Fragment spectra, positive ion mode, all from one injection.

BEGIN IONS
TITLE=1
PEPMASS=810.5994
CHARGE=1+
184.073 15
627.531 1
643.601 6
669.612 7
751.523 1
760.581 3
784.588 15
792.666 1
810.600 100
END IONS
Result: Lipid PC 38:4 (C46H84NO8P, [M+H]+); chains and positions are not fixed. Estimated probability 0.91. Eluted at 490 s.
Peaks:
  184.073 C5H15NO4P+
  643.601 C43H79O3+ (C3H6NO5P lost)
  760.581 C42H83NO8P+ (C4H2 lost)
  784.588 C44H83NO8P+ (C2H2 lost)
  810.600 C46H85NO8P+ (precursor)

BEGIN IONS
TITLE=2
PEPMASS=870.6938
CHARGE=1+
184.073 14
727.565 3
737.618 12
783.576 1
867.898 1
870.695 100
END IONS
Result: Lipid: PC 42:2 (C50H96NO8P, [M+H]+). Eluted at 529 s.
Peaks:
  184.073 C5H15NO4P+
  727.565 C42H80O7P+ (C8H17NO lost)
  737.618 C45H86O5P+ (C5H11NO3 lost)
  870.695 C50H97NO8P+ (precursor)

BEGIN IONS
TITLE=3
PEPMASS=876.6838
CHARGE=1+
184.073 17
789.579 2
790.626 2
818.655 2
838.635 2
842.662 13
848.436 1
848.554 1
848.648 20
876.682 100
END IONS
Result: Lipid: PC O-44:6 (C52H94NO7P, [M+H]+). Eluted at 488 s.
Peaks:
  184.073 C5H15NO4P+
  789.579 C47H82O7P+ (C5H13N lost)
  790.626 C51H85NO3P+ (CH10O4 lost)
  818.655 C50H91O6P+•
  848.648 C50H91NO7P+ (C2H4 lost)
  876.682 C52H95NO7P+ (precursor)

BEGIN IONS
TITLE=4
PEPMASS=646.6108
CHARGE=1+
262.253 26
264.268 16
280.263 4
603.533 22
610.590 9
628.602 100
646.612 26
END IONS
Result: The ion is C42H80NO3+. Class: Sphingolipids. Estimated probability 0.99. Eluted at 489 s.
Peaks:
  262.253 C18H32N+
  264.268 C18H34N+
  280.263 C18H34NO+
  610.590 C42H76NO+ (2 H2O lost)
  628.602 C42H78NO2+ (H2O lost)
  646.612 C42H80NO3+ (precursor)

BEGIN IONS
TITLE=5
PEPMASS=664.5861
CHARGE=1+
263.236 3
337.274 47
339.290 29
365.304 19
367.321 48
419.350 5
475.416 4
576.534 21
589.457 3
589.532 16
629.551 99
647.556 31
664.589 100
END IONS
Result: The ion is C41H78NO5+. Class: Glycerolipids. Estimated probability 1.00. Eluted at 491 s.
Peaks:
  337.274 C21H37O3+
  339.290 C21H39O3+
  365.304 C23H41O3+
  367.321 C23H43O3+
  419.350 C27H47O3+
  576.534 C37H70NO3+ (C4H8O2 lost)
  629.551 C41H73O4+ (H2O + NH3 lost)
  664.589 C41H78NO5+ (precursor)

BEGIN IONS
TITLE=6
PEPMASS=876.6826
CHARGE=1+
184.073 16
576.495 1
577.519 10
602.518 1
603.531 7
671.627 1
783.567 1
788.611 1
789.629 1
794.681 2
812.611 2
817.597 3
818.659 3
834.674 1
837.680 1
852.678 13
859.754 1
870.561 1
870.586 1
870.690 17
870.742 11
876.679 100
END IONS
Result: [M+H]+ of PC O-44:6, C52H94NO7P (rule-based lipid annotation). Only the total of carbons and double bonds is known. Eluted at 508 s.
Peaks:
  184.073 C5H15NO4P+
  577.519 C37H69O4+
  602.518 C38H68NO4+
  794.681 C48H93NO5P+ (C4H2O2 lost)
  812.611 C50H85O6P+•
  818.659 C50H91O6P+•
  834.674 C50H93NO6P+ (C2H2O lost)
  876.679 C52H95NO7P+ (precursor)

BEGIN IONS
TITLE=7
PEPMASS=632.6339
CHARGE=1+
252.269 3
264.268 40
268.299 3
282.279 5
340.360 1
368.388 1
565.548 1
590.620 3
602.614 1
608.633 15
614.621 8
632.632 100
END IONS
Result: The ion is C42H82NO2+. Class: Sphingolipids. Estimated probability 0.99. Eluted at 540 s.
Peaks:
  252.269 C17H34N+
  264.268 C18H34N+
  268.299 C18H38N+
  282.279 C18H36NO+
  590.620 C40H80NO+ (C2H2O lost)
  614.621 C42H80NO+ (H2O lost)
  632.632 C42H82NO2+ (precursor)

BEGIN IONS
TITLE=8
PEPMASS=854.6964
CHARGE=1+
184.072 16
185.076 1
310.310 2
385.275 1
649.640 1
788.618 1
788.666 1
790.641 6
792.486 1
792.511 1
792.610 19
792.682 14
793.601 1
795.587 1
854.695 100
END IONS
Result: [M+H]+ of PC O-42:3, C50H96NO7P (rule-based lipid annotation). Eluted at 531 s.
Peaks:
  184.072 C5H15NO4P+
  310.310 C20H40NO+
  385.275 C25H37O3+
  788.666 C49H91NO4P+ (CH6O3 lost)
  854.695 C50H97NO7P+ (precursor)

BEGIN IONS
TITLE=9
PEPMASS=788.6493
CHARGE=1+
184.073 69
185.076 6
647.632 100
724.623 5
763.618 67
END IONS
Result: The ion is C45H91NO7P+. Class: Glycerophospholipids. Estimated probability 0.99. Eluted at 530 s.
Peaks:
  184.073 C5H15NO4P+
  647.632 C43H83O3+ (C2H8NO4P lost)
  724.623 C40H87NO7P+ (C5H4 lost)

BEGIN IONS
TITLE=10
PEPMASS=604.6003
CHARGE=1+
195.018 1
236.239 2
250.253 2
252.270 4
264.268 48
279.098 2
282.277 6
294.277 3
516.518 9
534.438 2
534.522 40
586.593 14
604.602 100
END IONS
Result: Fragments are those of a ceramide. Mass fits Cer 18:1;O2/22:0, C40H79NO3, as [M+H-H2O]+. Eluted at 514 s.
Peaks:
  252.270 C17H34N+
  264.268 C18H34N+
  534.522 C35H68NO2+ (C5H10 lost)
  586.593 C40H76NO+ (H2O lost)
  604.602 C40H78NO2+ (precursor)

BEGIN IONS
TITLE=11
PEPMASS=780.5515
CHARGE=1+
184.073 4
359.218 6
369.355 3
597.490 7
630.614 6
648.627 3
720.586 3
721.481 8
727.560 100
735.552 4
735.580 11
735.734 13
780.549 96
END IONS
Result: Lipid PC 34:2 (C42H80NO8P, [M+Na]+); chains and positions are not fixed. This ion alone may not settle the call. Estimated probability 0.92. Eluted at 515 s.
Peaks:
  597.490 C39H65O4+ (C3H15NNaO4P lost)
  721.481 C39H71NaO8P+ (C3H9N lost)
  727.560 C42H80O7P+ (NNaO lost)
  780.549 C42H80NNaO8P+ (precursor)

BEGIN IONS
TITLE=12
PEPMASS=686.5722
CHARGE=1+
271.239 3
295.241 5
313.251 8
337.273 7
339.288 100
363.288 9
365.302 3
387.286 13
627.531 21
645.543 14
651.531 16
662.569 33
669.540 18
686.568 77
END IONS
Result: The ion is C43H76NO5+. Class: Glycerolipids. Estimated probability 1.00. Eluted at 477 s.
Peaks:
  295.241 C22H31+
  313.251 C22H33O+
  337.273 C21H37O3+
  339.288 C21H39O3+
  363.288 C23H39O3+
  645.543 C41H73O5+ (C2H3N lost)
  651.531 C43H71O4+ (H2O + NH3 lost)
  686.568 C43H76NO5+ (precursor)

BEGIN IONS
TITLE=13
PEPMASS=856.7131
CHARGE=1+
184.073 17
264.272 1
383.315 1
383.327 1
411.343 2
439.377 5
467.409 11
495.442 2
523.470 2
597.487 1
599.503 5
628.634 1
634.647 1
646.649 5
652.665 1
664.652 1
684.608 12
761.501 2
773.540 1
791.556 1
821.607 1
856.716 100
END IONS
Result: Level 3: PC O-42:2 | C50H98NO7P | [M+H]+. Eluted at 550 s.
Peaks:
  184.073 C5H15NO4P+
  383.315 C23H43O4+
  439.377 C27H51O4+
  467.409 C29H55O4+
  495.442 C31H59O4+
  523.470 C33H63O4+
  597.487 C32H70O7P+
  634.647 C42H84NO2+
  646.649 C43H84NO2+
  684.608 C41H83NO4P+ (C9H16O3 lost)
  856.716 C50H99NO7P+ (precursor)

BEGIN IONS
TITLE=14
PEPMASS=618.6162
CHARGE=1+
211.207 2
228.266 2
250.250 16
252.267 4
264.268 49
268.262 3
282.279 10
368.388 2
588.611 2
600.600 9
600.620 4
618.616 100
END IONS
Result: The ion is C41H80NO2+. Class: Sphingolipids. Estimated probability 1.00. Eluted at 527 s.
Peaks:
  252.267 C17H34N+
  264.268 C18H34N+
  268.262 C17H34NO+
  282.279 C18H36NO+
  588.611 C40H78NO+ (CH2O lost)
  618.616 C41H80NO2+ (precursor)

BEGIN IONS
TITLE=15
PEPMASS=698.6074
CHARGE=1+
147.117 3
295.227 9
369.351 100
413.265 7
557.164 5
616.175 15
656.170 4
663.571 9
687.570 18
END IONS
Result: Ion C45H80NO4+, likely [M+NH4]+ of C45H76O4; structure open. Class: Steroids and steroid derivatives. Estimated probability 0.95. Eluted at 517 s.
Peaks:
  295.227 C18H31O3+
  369.351 C27H45+
  663.571 C45H75O3+ (H2O + NH3 lost)

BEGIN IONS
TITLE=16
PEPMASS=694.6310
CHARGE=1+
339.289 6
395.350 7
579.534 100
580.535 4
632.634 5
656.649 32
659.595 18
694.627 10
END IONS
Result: Ion C43H84NO5+, likely [M+NH4]+ of C43H80O5; structure open. Class: Glycerolipids. Estimated probability 0.94. Eluted at 541 s.
Peaks:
  339.289 C21H39O3+
  579.534 C37H71O4+ (C6H13NO lost)
  632.634 C42H82NO2+ (CH2O3 lost)
  659.595 C43H79O4+ (H2O + NH3 lost)
  694.627 C43H84NO5+ (precursor)

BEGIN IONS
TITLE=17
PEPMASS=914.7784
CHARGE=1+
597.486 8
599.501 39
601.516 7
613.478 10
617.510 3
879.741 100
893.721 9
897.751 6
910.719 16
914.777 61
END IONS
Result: Ion C57H104NO7+, likely [M+NH4]+ of C57H100O7; structure open. Class: Glycerolipids. Estimated probability 0.94. Eluted at 543 s.
Peaks:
  597.486 C39H65O4+
  599.501 C39H67O4+
  601.516 C39H69O4+
  879.741 C57H99O6+ (H2O + NH3 lost)
  897.751 C57H101O7+ (NH3 lost)
  914.777 C57H104NO7+ (precursor)

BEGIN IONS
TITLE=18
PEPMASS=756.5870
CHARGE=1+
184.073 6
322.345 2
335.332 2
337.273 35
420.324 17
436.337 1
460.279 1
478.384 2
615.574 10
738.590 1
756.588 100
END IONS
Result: The ion is C43H83NO7P+. Class: Glycerophospholipids. Estimated probability 1.00. Eluted at 478 s.
Peaks:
  184.073 C5H15NO4P+
  335.332 C23H43O+
  337.273 C21H37O3+
  420.324 C22H47NO4P+
  615.574 C41H75O3+ (C2H8NO4P lost)
  756.588 C43H83NO7P+ (precursor)

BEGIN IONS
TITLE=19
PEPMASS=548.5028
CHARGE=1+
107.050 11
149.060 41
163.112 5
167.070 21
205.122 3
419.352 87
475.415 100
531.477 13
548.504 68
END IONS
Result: The ion is C35H66NO3+. Class: Fatty Acyls. Estimated probability 1.00. Eluted at 491 s.
Peaks:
  107.050 C7H7O+
  149.060 C9H9O2+
  163.112 C11H15O+
  167.070 C9H11O3+
  419.352 C27H47O3+ (C8H19N lost)
  475.415 C31H55O3+ (C4H11N lost)
  531.477 C35H63O3+ (NH3 lost)
  548.504 C35H66NO3+ (precursor)

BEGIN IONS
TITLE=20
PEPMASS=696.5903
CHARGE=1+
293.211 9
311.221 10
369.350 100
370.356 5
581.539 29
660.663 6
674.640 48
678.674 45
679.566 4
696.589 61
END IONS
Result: The ion is C45H78NO4+. Class: Steroids and steroid derivatives. Estimated probability 0.96. Eluted at 549 s.
Peaks:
  293.211 C18H29O3+
  311.221 C18H31O4+
  369.350 C27H45+
  679.566 C45H75O4+ (NH3 lost)
  696.589 C45H78NO4+ (precursor)

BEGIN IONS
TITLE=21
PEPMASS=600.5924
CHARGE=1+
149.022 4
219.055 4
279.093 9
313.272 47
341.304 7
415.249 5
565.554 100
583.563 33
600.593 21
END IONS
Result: Ion C37H78NO4+, likely [M+NH4]+ of C37H74O4; structure open. Class: Glycerolipids. Estimated probability 0.98. Eluted at 540 s.
Peaks:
  313.272 C19H37O3+
  565.554 C37H73O3+ (H2O + NH3 lost)
  583.563 C37H75O4+ (NH3 lost)
  600.593 C37H78NO4+ (precursor)

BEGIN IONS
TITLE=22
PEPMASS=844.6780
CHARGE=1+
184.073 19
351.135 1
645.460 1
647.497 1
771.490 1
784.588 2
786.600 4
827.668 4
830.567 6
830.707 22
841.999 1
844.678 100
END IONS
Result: PC 40:1, C48H94NO8P, [M+H]+; phosphatidylcholine by its class-specific fragments. Eluted at 516 s.
Peaks:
  184.073 C5H15NO4P+
  351.135 C18H24O5P+
  786.600 C44H85NO8P+ (C4H10 lost)
  844.678 C48H95NO8P+ (precursor)

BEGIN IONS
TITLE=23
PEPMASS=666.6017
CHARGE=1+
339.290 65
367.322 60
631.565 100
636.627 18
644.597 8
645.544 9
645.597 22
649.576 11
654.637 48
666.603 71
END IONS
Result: Lipid: DG 18:1_20:1 (C41H76O5, [M+NH4]+). Eluted at 512 s.
Peaks:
  339.290 C21H39O3+
  367.322 C23H43O3+
  631.565 C41H75O4+ (H2O + NH3 lost)
  649.576 C41H77O5+ (NH3 lost)
  666.603 C41H80NO5+ (precursor)

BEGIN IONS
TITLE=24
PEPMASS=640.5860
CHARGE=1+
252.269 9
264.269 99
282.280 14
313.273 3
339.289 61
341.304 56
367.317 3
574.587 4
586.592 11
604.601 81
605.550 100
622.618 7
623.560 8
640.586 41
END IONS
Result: The ion is C39H78NO5+. Class: Glycerolipids. Estimated probability 1.00. Eluted at 509 s.
Peaks:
  252.269 C17H34N+
  264.269 C18H34N+
  282.280 C18H36NO+
  339.289 C21H39O3+
  341.304 C21H41O3+
  605.550 C39H73O4+ (H2O + NH3 lost)
  623.560 C39H75O5+ (NH3 lost)
  640.586 C39H78NO5+ (precursor)

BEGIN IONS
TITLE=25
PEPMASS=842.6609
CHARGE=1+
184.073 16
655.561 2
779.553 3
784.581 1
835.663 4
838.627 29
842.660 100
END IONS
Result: PC 40:2, C48H92NO8P, [M+H]+; phosphatidylcholine by its class-specific fragments. Eluted at 487 s.
Peaks:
  184.073 C5H15NO4P+
  842.660 C48H93NO8P+ (precursor)

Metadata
Source: Mus musculus
Material: plasma
Time: 10 months
Treatment: maternal control diet, no BPA
Project: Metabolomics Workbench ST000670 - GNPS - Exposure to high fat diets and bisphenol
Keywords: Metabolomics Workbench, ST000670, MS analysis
